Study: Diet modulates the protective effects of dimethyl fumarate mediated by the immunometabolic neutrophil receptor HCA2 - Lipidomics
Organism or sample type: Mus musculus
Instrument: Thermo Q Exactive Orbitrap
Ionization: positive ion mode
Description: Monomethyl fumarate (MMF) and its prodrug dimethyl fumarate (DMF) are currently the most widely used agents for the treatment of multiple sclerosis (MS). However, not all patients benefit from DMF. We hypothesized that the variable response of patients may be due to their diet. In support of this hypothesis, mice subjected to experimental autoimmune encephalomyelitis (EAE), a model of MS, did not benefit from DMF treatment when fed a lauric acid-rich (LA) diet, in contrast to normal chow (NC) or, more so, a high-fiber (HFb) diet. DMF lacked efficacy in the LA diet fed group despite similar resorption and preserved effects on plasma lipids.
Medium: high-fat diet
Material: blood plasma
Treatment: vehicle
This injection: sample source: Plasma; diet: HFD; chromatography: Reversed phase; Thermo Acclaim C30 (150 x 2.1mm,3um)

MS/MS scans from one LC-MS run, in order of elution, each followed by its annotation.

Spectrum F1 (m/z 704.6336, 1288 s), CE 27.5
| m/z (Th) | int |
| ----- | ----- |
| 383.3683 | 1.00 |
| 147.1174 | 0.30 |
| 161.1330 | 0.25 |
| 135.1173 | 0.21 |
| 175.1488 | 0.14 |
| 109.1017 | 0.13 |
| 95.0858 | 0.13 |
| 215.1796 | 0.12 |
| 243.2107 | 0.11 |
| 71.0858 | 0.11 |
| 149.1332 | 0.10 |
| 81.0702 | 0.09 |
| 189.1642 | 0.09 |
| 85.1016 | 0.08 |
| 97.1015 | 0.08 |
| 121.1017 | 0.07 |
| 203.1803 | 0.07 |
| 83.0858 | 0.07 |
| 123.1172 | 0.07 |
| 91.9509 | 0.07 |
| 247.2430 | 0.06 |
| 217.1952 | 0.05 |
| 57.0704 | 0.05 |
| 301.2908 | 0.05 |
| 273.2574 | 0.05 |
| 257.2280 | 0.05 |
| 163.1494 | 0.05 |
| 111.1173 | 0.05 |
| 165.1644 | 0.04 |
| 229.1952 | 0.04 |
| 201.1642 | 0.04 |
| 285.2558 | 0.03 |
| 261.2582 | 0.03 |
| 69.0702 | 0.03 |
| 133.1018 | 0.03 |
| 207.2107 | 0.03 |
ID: Likely formula C48H78O2 ([M+NH4]+, ion C48H82NO2+). Class: Steroids and steroid derivatives.
Annotated peaks: m/z 57.0704 C4H9+ | m/z 71.0858 C5H11+ | m/z 81.0702 C6H9+ | m/z 83.0858 C6H11+ | m/z 85.1016 C6H13+ | m/z 95.0858 C7H11+ | m/z 97.1015 C7H13+ | m/z 109.1017 C8H13+ | m/z 111.1173 C8H15+ | m/z 121.1017 C9H13+ | m/z 123.1172 C9H15+ | m/z 135.1173 C10H15+ | m/z 147.1174 C11H15+ | m/z 149.1332 C11H17+ | m/z 161.1330 C12H17+ | m/z 163.1494 C12H19+ | m/z 165.1644 C12H21+ | m/z 175.1488 C13H19+ | m/z 189.1642 C14H21+ | m/z 203.1803 C15H23+ | m/z 215.1796 C16H23+ | m/z 217.1952 C16H25+ | m/z 229.1952 C17H25+ | m/z 243.2107 C18H27+ | m/z 247.2430 C18H31+ | m/z 257.2280 C19H29+ | m/z 273.2574 C20H33+ | m/z 301.2908 C22H37+ | m/z 383.3683 C28H47+
Structure candidates for C48H78O2 [M+NH4]+, most likely first: 0.50 CCCCCC=CCC=CCC=CCCCCCCC(=O)OC1CCC2(C)C(=CCC3C2CCC2(C)C(C(C)C=CC(C)C(C)C)CCC32)C1 | 0.06 CCC=CCC=CCC=CCC=CCCCCCC(=O)OC1CCC2(C)C(=CCC3C2CCC2(C)C(C(C)CCC(CC)C(C)C)CCC32)C1 | 0.44 not listed

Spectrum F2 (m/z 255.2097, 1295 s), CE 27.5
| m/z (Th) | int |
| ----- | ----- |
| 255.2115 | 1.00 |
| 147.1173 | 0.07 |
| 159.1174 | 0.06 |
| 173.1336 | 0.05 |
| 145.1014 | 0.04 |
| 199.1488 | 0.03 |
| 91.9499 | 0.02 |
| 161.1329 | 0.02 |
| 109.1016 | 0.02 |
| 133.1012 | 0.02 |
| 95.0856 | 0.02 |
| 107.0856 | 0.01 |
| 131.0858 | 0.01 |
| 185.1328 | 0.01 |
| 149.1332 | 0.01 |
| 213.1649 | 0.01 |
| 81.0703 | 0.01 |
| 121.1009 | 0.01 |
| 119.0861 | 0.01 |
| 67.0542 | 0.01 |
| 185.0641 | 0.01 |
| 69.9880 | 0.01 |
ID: The ion is C19H27+.
Annotated peaks: m/z 67.0542 C5H7+ (C14H20 lost) | m/z 81.0703 C6H9+ (C13H18 lost) | m/z 95.0856 C7H11+ (C12H16 lost) | m/z 107.0856 C8H11+ (C11H16 lost) | m/z 109.1016 C8H13+ (C11H14 lost) | m/z 119.0861 C9H11+ (C10H16 lost) | m/z 121.1009 C9H13+ (C10H14 lost) | m/z 131.0858 C10H11+ (C9H16 lost) | m/z 133.1012 C10H13+ (C9H14 lost) | m/z 145.1014 C11H13+ (C8H14 lost) | m/z 147.1173 C11H15+ (C8H12 lost) | m/z 149.1332 C11H17+ (C8H10 lost) | m/z 159.1174 C12H15+ (C7H12 lost) | m/z 161.1329 C12H17+ (C7H10 lost) | m/z 173.1336 C13H17+ (C6H10 lost) | m/z 185.1328 C14H17+ (C5H10 lost) | m/z 199.1488 C15H19+ (C4H8 lost) | m/z 213.1649 C16H21+ (C3H6 lost) | m/z 255.2115 precursor
Structure candidates for C19H30O2 [M+H-2H2O]+, most likely first: 0.10 CC12C=CCC1C1C(O)CC3CC(O)CCC3(C)C1CC2 | 0.90 not listed

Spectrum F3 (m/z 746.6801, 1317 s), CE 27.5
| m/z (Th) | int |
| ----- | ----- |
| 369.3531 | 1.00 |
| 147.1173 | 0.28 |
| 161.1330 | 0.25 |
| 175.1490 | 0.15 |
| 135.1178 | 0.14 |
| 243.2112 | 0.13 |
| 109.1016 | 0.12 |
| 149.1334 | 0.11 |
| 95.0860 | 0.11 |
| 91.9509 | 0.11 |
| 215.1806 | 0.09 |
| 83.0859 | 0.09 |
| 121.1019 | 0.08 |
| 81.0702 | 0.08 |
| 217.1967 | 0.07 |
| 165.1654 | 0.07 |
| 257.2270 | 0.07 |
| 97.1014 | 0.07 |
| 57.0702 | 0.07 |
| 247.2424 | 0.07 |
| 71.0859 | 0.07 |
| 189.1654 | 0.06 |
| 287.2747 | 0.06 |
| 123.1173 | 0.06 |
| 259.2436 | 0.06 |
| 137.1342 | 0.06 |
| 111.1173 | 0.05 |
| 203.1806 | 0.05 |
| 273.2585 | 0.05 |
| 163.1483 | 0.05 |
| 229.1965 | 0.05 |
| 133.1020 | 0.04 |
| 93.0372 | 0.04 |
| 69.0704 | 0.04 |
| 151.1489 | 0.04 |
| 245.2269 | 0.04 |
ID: Fragments are those of a cholesteryl ester. Mass fits CE 24:4, C51H84O2, as [M+NH4]+. The chain is known only by its carbons and double bonds.
Annotated peaks: m/z 57.0702 C4H9+ | m/z 69.0704 C5H9+ | m/z 71.0859 C5H11+ | m/z 81.0702 C6H9+ | m/z 83.0859 C6H11+ | m/z 95.0860 C7H11+ | m/z 97.1014 C7H13+ | m/z 109.1016 C8H13+ | m/z 111.1173 C8H15+ | m/z 121.1019 C9H13+ | m/z 123.1173 C9H15+ | m/z 133.1020 C10H13+ | m/z 135.1178 C10H15+ | m/z 137.1342 C10H17+ | m/z 147.1173 C11H15+ | m/z 149.1334 C11H17+ | m/z 161.1330 C12H17+ | m/z 163.1483 C12H19+ | m/z 165.1654 C12H21+ | m/z 175.1490 C13H19+ | m/z 189.1654 C14H21+ | m/z 203.1806 C15H23+ | m/z 215.1806 C16H23+ | m/z 217.1967 C16H25+ | m/z 229.1965 C17H25+ | m/z 243.2112 C18H27+ | m/z 247.2424 C18H31+ | m/z 257.2270 C19H29+ | m/z 259.2436 C19H31+ | m/z 273.2585 C20H33+ | m/z 287.2747 C21H35+ | m/z 369.3531 C27H45+

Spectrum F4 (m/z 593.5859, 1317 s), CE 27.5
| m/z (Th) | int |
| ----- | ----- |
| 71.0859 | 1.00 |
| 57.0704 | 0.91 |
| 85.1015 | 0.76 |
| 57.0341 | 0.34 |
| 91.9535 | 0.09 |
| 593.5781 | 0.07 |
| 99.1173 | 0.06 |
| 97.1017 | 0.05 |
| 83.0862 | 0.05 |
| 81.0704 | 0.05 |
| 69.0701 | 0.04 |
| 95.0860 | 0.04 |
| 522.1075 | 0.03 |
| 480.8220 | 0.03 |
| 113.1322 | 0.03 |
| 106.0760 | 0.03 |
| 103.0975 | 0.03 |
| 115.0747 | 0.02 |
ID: C39H77O3+ fits the precursor and fragments; [M+H]+ of C39H76O3. Structure not assigned.
Annotated peaks: m/z 57.0341 C3H5O+ | m/z 57.0704 C4H9+ | m/z 71.0859 C5H11+ | m/z 81.0704 C6H9+ | m/z 83.0862 C6H11+ | m/z 85.1015 C6H13+ | m/z 97.1017 C7H13+ | m/z 99.1173 C7H15+

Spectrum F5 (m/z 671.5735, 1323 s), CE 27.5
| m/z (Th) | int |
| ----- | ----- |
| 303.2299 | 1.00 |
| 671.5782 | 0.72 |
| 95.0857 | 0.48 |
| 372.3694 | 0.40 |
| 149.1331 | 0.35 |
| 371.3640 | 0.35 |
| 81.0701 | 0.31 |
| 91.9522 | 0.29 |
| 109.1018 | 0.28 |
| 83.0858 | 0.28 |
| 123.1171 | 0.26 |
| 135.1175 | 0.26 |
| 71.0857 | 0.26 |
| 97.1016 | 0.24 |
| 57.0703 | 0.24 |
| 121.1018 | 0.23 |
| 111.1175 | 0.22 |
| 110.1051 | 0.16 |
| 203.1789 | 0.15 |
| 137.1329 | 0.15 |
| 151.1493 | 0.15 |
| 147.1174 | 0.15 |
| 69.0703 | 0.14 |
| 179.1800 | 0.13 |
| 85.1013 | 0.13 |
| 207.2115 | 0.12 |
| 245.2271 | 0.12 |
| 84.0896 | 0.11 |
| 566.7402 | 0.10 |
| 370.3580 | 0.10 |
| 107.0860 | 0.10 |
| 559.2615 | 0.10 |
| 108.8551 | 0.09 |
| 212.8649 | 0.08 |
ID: [M+Na]+ of CE 18:2, C45H76O2. Another ion of the same compound would help confirm this.
Annotated peaks: m/z 57.0703 C4H9+ | m/z 69.0703 C5H9+ | m/z 71.0857 C5H11+ | m/z 81.0701 C6H9+ | m/z 83.0858 C6H11+ | m/z 85.1013 C6H13+ | m/z 95.0857 C7H11+ | m/z 97.1016 C7H13+ | m/z 107.0860 C8H11+ | m/z 109.1018 C8H13+ | m/z 111.1175 C8H15+ | m/z 121.1018 C9H13+ | m/z 123.1171 C9H15+ | m/z 135.1175 C10H15+ | m/z 137.1329 C10H17+ | m/z 147.1174 C11H15+ | m/z 149.1331 C11H17+ | m/z 151.1493 C11H19+ | m/z 179.1800 C13H23+ | m/z 207.2115 C15H27+ | m/z 245.2271 C18H29+ | m/z 303.2299 C18H32NaO2+ | m/z 671.5782 precursor

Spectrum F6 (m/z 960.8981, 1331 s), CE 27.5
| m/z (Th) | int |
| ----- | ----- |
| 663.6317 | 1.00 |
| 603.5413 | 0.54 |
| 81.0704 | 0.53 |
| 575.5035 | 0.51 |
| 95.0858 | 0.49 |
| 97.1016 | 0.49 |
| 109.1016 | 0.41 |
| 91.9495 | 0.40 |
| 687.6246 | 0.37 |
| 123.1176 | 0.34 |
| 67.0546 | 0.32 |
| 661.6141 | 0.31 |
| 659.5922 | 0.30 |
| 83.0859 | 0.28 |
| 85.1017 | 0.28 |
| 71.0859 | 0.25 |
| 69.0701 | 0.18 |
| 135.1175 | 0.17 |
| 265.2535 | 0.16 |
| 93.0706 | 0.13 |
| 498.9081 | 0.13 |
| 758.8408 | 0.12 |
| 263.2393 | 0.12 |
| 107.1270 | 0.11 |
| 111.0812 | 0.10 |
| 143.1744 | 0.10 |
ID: The ion is C61H118NO6+. Class: Glycerolipids.
Annotated peaks: m/z 67.0546 C5H7+ | m/z 69.0701 C5H9+ | m/z 71.0859 C5H11+ | m/z 81.0704 C6H9+ | m/z 83.0859 C6H11+ | m/z 85.1017 C6H13+ | m/z 93.0706 C7H9+ | m/z 95.0858 C7H11+ | m/z 97.1016 C7H13+ | m/z 109.1016 C8H13+ | m/z 111.0812 C7H11O+ | m/z 123.1176 C9H15+ | m/z 135.1175 C10H15+ | m/z 263.2393 C18H31O+ | m/z 265.2535 C18H33O+ | m/z 575.5035 C37H67O4+ | m/z 603.5413 C39H71O4+ | m/z 661.6141 C43H81O4+ | m/z 663.6317 C43H83O4+

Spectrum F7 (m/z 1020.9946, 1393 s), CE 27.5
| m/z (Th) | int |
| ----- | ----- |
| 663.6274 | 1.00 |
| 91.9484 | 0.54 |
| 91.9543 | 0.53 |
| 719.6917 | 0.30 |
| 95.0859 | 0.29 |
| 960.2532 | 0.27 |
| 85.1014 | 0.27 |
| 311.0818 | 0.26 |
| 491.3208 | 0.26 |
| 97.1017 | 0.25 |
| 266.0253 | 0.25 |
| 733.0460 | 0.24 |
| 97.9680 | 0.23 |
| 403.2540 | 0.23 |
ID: The ion is best explained as C65H130NO6+.
Annotated peaks: m/z 85.1014 C6H13+ | m/z 95.0859 C7H11+ | m/z 97.1017 C7H13+ | m/z 663.6274 C43H83O4+ | m/z 719.6917 C47H91O4+
